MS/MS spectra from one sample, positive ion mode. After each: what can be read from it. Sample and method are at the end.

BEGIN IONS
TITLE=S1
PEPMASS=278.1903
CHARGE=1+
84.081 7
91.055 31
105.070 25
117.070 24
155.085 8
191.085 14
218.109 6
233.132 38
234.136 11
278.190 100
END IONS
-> Composition C20H24N+; not identified further. Elutes at 275 s.

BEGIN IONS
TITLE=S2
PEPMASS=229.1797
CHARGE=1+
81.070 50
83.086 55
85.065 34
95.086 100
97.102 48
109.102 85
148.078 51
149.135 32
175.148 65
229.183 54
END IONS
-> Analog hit: Brassylic acid | O=C(O)CCCCCCCCCCCC(=O)O | [M+H-H2O]+ | delta +2.0157 | +H2. That gives C13H25O3+. The formula is firmer than the structure. Elutes at 277 s.

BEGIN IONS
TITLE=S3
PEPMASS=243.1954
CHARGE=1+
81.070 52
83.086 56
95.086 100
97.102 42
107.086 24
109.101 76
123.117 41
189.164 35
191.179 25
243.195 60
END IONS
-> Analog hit: Brassylic acid | O=C(O)CCCCCCCCCCCC(=O)O | [M+H-H2O]+ | delta +16.0313 | +CH4. That gives C14H27O3+. Treat the relationship as a lead only. Elutes at 292 s.

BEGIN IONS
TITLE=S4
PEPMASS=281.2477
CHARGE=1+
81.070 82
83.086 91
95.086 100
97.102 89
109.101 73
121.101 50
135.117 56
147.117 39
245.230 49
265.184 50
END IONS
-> Composition C18H33O2+; not identified further. Likely class: Fatty Acyls. Elutes at 279 s.

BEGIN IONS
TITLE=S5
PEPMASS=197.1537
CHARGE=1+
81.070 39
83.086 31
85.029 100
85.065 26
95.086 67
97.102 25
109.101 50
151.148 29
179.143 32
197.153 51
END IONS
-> Composition C12H21O2+; not identified further. Elutes at 278 s.

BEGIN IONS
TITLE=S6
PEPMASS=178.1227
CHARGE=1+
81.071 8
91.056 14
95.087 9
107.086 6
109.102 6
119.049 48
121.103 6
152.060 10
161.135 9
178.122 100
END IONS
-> Composition C11H16NO+; not identified further. Elutes at 273 s.

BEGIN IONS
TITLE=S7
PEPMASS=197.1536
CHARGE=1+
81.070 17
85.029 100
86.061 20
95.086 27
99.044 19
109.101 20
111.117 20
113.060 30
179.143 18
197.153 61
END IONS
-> Composition C12H21O2+; not identified further. Elutes at 289 s.

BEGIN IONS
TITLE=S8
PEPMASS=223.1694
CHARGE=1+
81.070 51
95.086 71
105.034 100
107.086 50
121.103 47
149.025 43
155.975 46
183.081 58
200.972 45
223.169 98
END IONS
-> Composition C14H23O2+; not identified further. Elutes at 275 s.
Ranked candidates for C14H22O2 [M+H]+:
  CC12CCC3C(CC3(C)C)C(C)(C1)OC2=O, p=10%
  5-(2,6,6-trimethyl-1-bicyclo[3.2.0]heptanyl)oxolan-2-one, CC1CCC2C(C)(C)CC12C1CCC(=O)O1, p=8%
  CC(C)=CCCC1=CCCC(C)(OC=O)C1, p=7%
  C=C1CCC2C(CC2(C)C)C(=O)CCC1O, p=3%
  not listed, p=72%

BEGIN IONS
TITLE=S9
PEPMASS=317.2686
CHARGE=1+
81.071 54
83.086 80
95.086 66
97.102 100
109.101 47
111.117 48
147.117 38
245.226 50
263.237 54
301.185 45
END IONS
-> Likely formula C18H36O4 ([M+H]+, ion C18H37O4+). Elutes at 288 s.

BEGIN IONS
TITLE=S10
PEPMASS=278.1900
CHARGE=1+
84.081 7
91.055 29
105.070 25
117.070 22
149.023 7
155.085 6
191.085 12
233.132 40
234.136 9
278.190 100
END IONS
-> Composition C20H24N+; not identified further. Elutes at 281 s.

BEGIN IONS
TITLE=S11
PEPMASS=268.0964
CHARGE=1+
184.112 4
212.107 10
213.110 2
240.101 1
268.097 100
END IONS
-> Composition C16H14NO3+; not identified further. Likely class: Coumarins and derivatives. May be an in-source fragment. Elutes at 286 s.

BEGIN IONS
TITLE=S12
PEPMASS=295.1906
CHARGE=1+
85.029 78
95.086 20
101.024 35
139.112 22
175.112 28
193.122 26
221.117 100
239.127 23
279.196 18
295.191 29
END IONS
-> Composition C17H27O4+; not identified further. Elutes at 292 s.

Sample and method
MS platform: Orbitrap (Q-Exactive)
Study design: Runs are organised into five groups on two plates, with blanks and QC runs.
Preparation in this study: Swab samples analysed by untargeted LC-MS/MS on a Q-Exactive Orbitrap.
Sample: run type: pooled QC
